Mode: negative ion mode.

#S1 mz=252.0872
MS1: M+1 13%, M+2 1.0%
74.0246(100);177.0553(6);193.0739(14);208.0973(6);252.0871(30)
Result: Ion C12H14NO5-, likely [M-H]- of C12H15NO5; structure open. Class: Carboxylic acids and derivatives. Eluted at 204 s. Collision energy 30.
Peak formulas, by exact mass: 74.0246 C2H4NO2-; 177.0553 C10H9O3-; 193.0739 C10H11NO3-•; 208.0973 C11H14NO3-; 252.0871 precursor
Possible structures for C12H15NO5 [M-H]- (probability): 2-[3-(3-hydroxy-4-methoxyphenyl)propanoylamino]acetic acid, COc1ccc(CCC(=O)NCC(=O)O)cc1O (in silico): 0.07; 2-[3-(4-hydroxy-3-methoxyphenyl)propanoylamino]acetic acid, COc1cc(CCC(=O)NCC(=O)O)ccc1O (in silico): 0.04; not listed: 0.89

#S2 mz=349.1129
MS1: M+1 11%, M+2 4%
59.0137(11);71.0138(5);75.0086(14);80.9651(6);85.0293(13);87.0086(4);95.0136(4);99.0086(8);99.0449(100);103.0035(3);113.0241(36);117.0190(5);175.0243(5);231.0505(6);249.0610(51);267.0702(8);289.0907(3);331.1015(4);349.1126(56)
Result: Composition C14H21O10-; not identified further. Eluted at 206 s. Collision energy 30.
Peak formulas, by exact mass: 59.0137 C2H3O2-; 71.0138 C3H3O2-; 75.0086 C2H3O3-; 85.0293 C4H5O2-; 87.0086 C3H3O3-; 99.0086 C4H3O3-; 99.0449 C5H7O2-; 113.0241 C5H5O3-; 117.0190 C4H5O4-; 175.0243 C6H7O6-; 231.0505 C9H11O7-; 249.0610 C9H13O8-; 349.1126 precursor

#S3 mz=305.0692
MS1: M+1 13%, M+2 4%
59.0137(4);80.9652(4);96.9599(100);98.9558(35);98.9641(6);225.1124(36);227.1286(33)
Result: Ion C12H17O7S-, likely [M-H]- of C12H18O7S; structure open. Eluted at 207 s. Collision energy 30.
Peak formulas, by exact mass: 59.0137 C2H3O2-; 80.9652 HO3S-; 96.9599 HO4S-; 225.1124 C12H17O4-
Possible structures for C12H18O7S [M-H]- (probability): Sulfo jasmonate, O=C(O)CC1CCC(=O)C1CC=CCCOS(=O)(=O)O: 0.18; not listed: 0.82

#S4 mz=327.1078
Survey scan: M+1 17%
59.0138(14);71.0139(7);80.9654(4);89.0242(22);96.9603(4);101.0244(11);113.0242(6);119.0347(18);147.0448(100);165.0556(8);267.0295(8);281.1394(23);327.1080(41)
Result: Ion C15H19O8-, likely [M-H]- of C15H20O8; structure open. Eluted at 208 s. Collision energy 30.
Peak formulas, by exact mass: 59.0138 C2H3O2-; 71.0139 C3H3O2-; 89.0242 C3H5O3-; 101.0244 C4H5O3-; 113.0242 C5H5O3-; 119.0347 C4H7O4-; 147.0448 C9H7O2-; 165.0556 C9H9O3-; 327.1080 precursor
Possible structures for C15H20O8 [M-H]- (probability): O=C(O)C(Cc1ccccc1)OC1OC(CO)C(O)C(O)C1O (in silico): 0.22; not listed: 0.78

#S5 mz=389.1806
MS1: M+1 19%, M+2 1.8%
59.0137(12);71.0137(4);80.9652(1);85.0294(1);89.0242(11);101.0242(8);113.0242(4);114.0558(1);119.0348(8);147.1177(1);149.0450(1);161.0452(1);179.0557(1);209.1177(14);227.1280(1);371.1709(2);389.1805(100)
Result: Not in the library, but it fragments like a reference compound (CC1=C(COC2OC(CO)C(O)C(O)C2O)C(C(CO)C(=O)O)CC1) offset by +28.0313 = +C2H4. So [M-H]- of C18H30O9. The formula is firmer than the structure. Eluted at 208 s. Collision energy 30.
Peak formulas, by exact mass: 59.0137 C2H3O2-; 71.0137 C3H3O2-; 85.0294 C4H5O2-; 89.0242 C3H5O3-; 101.0242 C4H5O3-; 113.0242 C5H5O3-; 119.0348 C4H7O4-; 147.1177 C11H15-; 149.0450 C5H9O5-; 161.0452 C6H9O5-; 179.0557 C6H11O6-; 209.1177 C12H17O3-; 227.1280 C12H19O4-; 371.1709 C18H27O8-; 389.1805 precursor

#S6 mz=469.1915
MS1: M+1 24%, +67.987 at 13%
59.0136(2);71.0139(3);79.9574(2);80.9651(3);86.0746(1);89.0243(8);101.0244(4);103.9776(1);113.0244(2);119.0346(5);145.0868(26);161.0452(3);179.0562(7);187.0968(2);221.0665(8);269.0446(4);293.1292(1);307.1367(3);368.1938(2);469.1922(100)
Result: Ion C19H33O13-, likely [M-H]- of C19H34O13; structure open. Class: Fatty Acyls. Eluted at 208 s. Collision energy 30.
Peak formulas, by exact mass: 59.0136 C2H3O2-; 71.0139 C3H3O2-; 89.0243 C3H5O3-; 101.0244 C4H5O3-; 113.0244 C5H5O3-; 119.0346 C4H7O4-; 145.0868 C7H13O3-; 161.0452 C6H9O5-; 179.0562 C6H11O6-; 187.0968 C9H15O4-; 221.0665 C8H13O7-; 469.1922 precursor

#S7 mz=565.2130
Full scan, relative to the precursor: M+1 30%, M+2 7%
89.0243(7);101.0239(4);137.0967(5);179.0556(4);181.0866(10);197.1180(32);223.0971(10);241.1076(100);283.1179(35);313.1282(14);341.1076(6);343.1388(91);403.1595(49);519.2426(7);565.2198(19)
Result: Composition C24H37O15-; not identified further. Eluted at 210 s. Collision energy 30.
Peak formulas, by exact mass: 89.0243 C3H5O3-; 101.0239 C4H5O3-; 137.0967 C9H13O-; 179.0556 C6H11O6-; 181.0866 C10H13O3-; 197.1180 C11H17O3-; 223.0971 C12H15O4-; 241.1076 C12H17O5-; 283.1179 C14H19O6-; 313.1282 C15H21O7-; 341.1076 C12H21O11-; 343.1388 C16H23O8-; 403.1595 C18H27O10-

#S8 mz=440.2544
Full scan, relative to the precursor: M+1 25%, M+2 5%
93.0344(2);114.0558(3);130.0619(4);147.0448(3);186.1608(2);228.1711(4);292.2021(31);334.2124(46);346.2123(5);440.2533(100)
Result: Ion C25H34N3O4-; neutral C25H35N3O4, RDBE 10; structure open. Eluted at 210 s. Collision energy 30.
Peak formulas, by exact mass: 93.0344 C6H5O-; 114.0558 C5H8NO2-; 130.0619 C4H8N3O2-; 147.0448 C9H7O2-; 186.1608 C9H20N3O-; 228.1711 C11H22N3O2-; 292.2021 C16H26N3O2-; 334.2124 C18H28N3O3-; 346.2123 C19H28N3O3-; 440.2533 precursor

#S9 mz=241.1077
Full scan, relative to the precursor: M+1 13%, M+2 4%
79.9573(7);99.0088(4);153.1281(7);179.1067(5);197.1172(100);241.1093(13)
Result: Ion C12H17O5-, likely [M-H]- of C12H18O5; structure open. Eluted at 210 s. Collision energy 30.
Peak formulas, by exact mass: 99.0088 C4H3O3-; 153.1281 C10H17O-; 179.1067 C11H15O2-; 197.1172 C11H17O3-; 241.1093 precursor

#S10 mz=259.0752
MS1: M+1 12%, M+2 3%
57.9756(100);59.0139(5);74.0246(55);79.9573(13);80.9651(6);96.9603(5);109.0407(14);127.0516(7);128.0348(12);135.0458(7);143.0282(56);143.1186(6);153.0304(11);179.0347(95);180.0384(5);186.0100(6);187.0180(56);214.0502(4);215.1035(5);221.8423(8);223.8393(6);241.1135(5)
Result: Tentative composition C10H15N2O4S-. Eluted at 210 s. Collision energy 30.
Peak formulas, by exact mass: 57.9756 CNS-; 59.0139 C2H3O2-; 74.0246 C2H4NO2-; 80.9651 HO3S-; 96.9603 HO4S-; 109.0407 C5H5N2O-; 127.0516 C5H7N2O2-; 128.0348 C5H6NO3-; 135.0458 C8H7O2-; 143.0282 C5H7N2OS-; 143.1186 C7H15N2O-; 153.0304 C6H5N2O3-; 179.0347 C9H7O4-; 187.0180 C6H7N2O3S-; 215.1035 C9H15N2O4-

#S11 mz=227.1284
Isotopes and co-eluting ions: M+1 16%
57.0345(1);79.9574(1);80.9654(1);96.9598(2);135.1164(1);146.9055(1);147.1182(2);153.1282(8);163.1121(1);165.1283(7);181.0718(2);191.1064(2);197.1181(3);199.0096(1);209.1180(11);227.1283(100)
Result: Ion C12H19O4-, likely [M-H]- of C12H20O4; structure open. Eluted at 210 s. Collision energy 30.
Peak formulas, by exact mass: 57.0345 C3H5O-; 147.1182 C11H15-; 153.1282 C10H17O-; 163.1121 C11H15O-; 165.1283 C11H17O-; 191.1064 C12H15O2-; 197.1181 C11H17O3-; 209.1180 C12H17O3-; 227.1283 precursor

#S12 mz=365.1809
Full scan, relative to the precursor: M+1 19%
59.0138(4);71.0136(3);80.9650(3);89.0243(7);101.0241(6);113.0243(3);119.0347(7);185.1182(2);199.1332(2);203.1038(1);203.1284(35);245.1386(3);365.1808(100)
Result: Composition C16H29O9-; not identified further. Eluted at 211 s. Collision energy 30.
Peak formulas, by exact mass: 59.0138 C2H3O2-; 71.0136 C3H3O2-; 89.0243 C3H5O3-; 101.0241 C4H5O3-; 113.0243 C5H5O3-; 119.0347 C4H7O4-; 185.1182 C10H17O3-; 199.1332 C11H19O3-; 203.1284 C10H19O4-; 245.1386 C12H21O5-; 365.1808 precursor

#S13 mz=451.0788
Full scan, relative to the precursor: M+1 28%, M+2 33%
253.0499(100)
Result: Ion C21H20ClO9-, likely [M+Cl]- of C21H20O9; structure open. Eluted at 212 s. Collision energy 30.
Peak formulas, by exact mass: 253.0499 C15H9O4-
Possible structures for C21H20O9 [M+Cl]- (probability): Daidzin, O=c1c(-c2ccc(O)cc2)coc2cc(OC3OC(CO)C(O)C(O)C3O)ccc12: 0.10; O=c1cc(-c2ccccc2)oc2cc(OC3OC(CO)C(O)C(O)C3O)cc(O)c12: 0.06; Toringin, O=c1cc(-c2ccccc2)oc2cc(O)cc(OC3OC(CO)C(O)C(O)C3O)c12: 0.03; not listed: 0.81

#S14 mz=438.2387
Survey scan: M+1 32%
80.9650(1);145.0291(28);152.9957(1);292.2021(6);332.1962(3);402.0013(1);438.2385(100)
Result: Tentative composition C25H32N3O4-. Eluted at 212 s. Collision energy 30.
Peak formulas, by exact mass: 145.0291 C9H5O2-; 292.2021 C16H26N3O2-; 332.1962 C18H26N3O3-; 438.2385 precursor

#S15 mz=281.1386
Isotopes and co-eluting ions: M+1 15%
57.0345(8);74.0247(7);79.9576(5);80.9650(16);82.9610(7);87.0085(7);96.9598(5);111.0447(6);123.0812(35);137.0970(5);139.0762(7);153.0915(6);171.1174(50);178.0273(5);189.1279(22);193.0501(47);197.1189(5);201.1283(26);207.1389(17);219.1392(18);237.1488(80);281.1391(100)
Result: Ion C15H21O5-, likely [M-H]- of C15H22O5; structure open. Class: Prenol lipids. Eluted at 212 s. Collision energy 30.
Peak formulas, by exact mass: 57.0345 C3H5O-; 87.0085 C3H3O3-; 111.0447 C6H7O2-; 123.0812 C8H11O-; 137.0970 C9H13O-; 139.0762 C8H11O2-; 153.0915 C9H13O2-; 171.1174 C13H15-; 189.1279 C13H17O-; 193.0501 C10H9O4-; 201.1283 C14H17O-; 207.1389 C13H19O2-; 219.1392 C14H19O2-; 237.1488 C14H21O3-; 281.1391 precursor
Possible structures for C15H22O5 [M-H]- (probability): CC(C=CC1(O)C2(C)COC1(C)CC(O)C2)=CC(=O)O: 0.43; CC(C=CC1CC2(CO2)CC(CC(=O)O)O1)=CCCO: 0.09; not listed: 0.48

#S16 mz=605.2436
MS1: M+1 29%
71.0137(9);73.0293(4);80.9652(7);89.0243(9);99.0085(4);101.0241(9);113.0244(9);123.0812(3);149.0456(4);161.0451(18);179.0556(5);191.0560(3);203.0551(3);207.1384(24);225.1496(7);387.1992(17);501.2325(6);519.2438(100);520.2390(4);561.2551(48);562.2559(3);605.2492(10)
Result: Composition C27H41O15-; not identified further. Eluted at 212 s. Collision energy 30.
Peak formulas, by exact mass: 71.0137 C3H3O2-; 89.0243 C3H5O3-; 99.0085 C4H3O3-; 101.0241 C4H5O3-; 113.0244 C5H5O3-; 161.0451 C6H9O5-; 179.0556 C6H11O6-; 207.1384 C13H19O2-; 225.1496 C13H21O3-; 501.2325 C24H37O11-; 519.2438 C24H39O12-; 561.2551 C26H41O13-; 605.2492 precursor

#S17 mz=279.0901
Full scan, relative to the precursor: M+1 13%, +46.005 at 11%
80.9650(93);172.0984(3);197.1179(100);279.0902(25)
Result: Composition C11H19O6S-; not identified further. Eluted at 213 s. Collision energy 30.
Peak formulas, by exact mass: 80.9650 HO3S-; 197.1179 C11H17O3-; 279.0902 precursor

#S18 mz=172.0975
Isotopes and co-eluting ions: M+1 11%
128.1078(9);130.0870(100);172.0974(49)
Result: Composition C8H14NO3-; not identified further. Class: Carboxylic acids and derivatives. Possibly formed in the source. Eluted at 213 s. Collision energy 30.
Peak formulas, by exact mass: 128.1078 C7H14NO-; 130.0870 C6H12NO2-; 172.0974 precursor

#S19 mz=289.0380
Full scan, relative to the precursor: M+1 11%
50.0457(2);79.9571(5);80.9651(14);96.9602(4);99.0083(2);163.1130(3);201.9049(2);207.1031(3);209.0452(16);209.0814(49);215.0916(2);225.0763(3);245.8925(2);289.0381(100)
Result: Ion C11H13O7S-, likely [M-H]- of C11H14O7S; structure open. Eluted at 213 s. Collision energy 30.
Peak formulas, by exact mass: 80.9651 HO3S-; 96.9602 HO4S-; 99.0083 C4H3O3-; 209.0452 C10H9O5-; 209.0814 C11H13O4-; 225.0763 C11H13O5-; 289.0381 precursor

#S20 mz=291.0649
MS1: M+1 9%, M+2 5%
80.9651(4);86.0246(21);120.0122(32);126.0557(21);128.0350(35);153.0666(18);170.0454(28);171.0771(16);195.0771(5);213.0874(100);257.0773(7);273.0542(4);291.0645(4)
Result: Composition C10H15N2O6S-; not identified further. Class: Carboxylic acids and derivatives. Eluted at 214 s. Collision energy 30.
Peak formulas, by exact mass: 80.9651 HO3S-; 86.0246 C3H4NO2-; 120.0122 C3H6NO2S-; 126.0557 C6H8NO2-; 128.0350 C5H6NO3-; 153.0666 C7H9N2O2-; 170.0454 C7H8NO4-; 171.0771 C7H11N2O3-; 195.0771 C9H11N2O3-; 213.0874 C9H13N2O4-; 257.0773 C10H13N2O6-; 273.0542 C10H13N2O5S-; 291.0645 precursor

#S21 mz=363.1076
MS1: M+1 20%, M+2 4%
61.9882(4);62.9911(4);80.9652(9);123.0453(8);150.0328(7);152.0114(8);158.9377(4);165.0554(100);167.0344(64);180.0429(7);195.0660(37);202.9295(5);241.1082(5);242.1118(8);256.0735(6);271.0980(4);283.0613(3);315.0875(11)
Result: Composition C18H19O8-; not identified further. Class: Benzene and substituted derivatives. Eluted at 215 s. Collision energy 30.
Peak formulas, by exact mass: 123.0453 C7H7O2-; 165.0554 C9H9O3-; 167.0344 C8H7O4-; 195.0660 C10H11O4-; 315.0875 C17H15O6-

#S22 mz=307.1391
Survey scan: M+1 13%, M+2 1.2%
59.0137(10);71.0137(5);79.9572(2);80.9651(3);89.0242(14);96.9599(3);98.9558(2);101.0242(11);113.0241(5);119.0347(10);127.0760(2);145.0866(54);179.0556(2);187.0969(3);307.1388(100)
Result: Composition C13H23O8-; not identified further. Class: Fatty Acyls. Eluted at 215 s. Collision energy 30.
Peak formulas, by exact mass: 59.0137 C2H3O2-; 71.0137 C3H3O2-; 89.0242 C3H5O3-; 101.0242 C4H5O3-; 113.0241 C5H5O3-; 119.0347 C4H7O4-; 127.0760 C7H11O2-; 145.0866 C7H13O3-; 187.0969 C9H15O4-; 307.1388 precursor

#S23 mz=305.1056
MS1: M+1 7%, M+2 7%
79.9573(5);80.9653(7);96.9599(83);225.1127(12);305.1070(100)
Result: Ion C13H21O6S-, likely [M-H]- of C13H22O6S; structure open. Eluted at 215 s. Collision energy 30.
Peak formulas, by exact mass: 80.9653 HO3S-; 96.9599 HO4S-; 225.1127 C12H17O4-; 305.1070 precursor

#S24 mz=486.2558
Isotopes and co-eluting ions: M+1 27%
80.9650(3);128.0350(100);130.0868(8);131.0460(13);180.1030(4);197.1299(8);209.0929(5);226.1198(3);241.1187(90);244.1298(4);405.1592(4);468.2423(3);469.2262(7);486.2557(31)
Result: Ion C21H36N5O8-, likely [M-H]- of C21H37N5O8; structure open. Eluted at 216 s. Collision energy 30.
Peak formulas, by exact mass: 128.0350 C5H6NO3-; 130.0868 C6H12NO2-; 131.0460 C4H7N2O3-; 197.1299 C10H17N2O2-; 209.0929 C10H13N2O3-; 241.1187 C11H17N2O4-; 486.2557 precursor

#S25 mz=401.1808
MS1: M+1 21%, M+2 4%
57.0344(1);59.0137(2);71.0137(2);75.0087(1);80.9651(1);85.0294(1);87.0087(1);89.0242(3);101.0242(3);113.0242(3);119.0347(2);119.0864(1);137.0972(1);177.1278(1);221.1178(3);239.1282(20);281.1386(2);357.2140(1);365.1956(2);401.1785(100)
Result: Ion C19H29O9-, likely [M-H]- of C19H30O9; structure open. Eluted at 216 s. Collision energy 30.
Peak formulas, by exact mass: 59.0137 C2H3O2-; 71.0137 C3H3O2-; 75.0087 C2H3O3-; 85.0294 C4H5O2-; 89.0242 C3H5O3-; 101.0242 C4H5O3-; 113.0242 C5H5O3-; 119.0347 C4H7O4-; 221.1178 C13H17O3-; 239.1282 C13H19O4-; 281.1386 C15H21O5-; 401.1785 precursor

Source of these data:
Species: Mus musculus
Instrument: Thermo Orbitrap Exploris 120
Study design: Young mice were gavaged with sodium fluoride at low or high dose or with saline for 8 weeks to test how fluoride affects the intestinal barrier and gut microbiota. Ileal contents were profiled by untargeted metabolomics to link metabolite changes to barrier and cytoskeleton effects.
Time: 8 weeks
Material: ileal contents
Strain: C57BL/6J
Dose: 12 mg/kg
Treatment: sodium fluoride (gavage)
Extract: 80% methanol-water
Title: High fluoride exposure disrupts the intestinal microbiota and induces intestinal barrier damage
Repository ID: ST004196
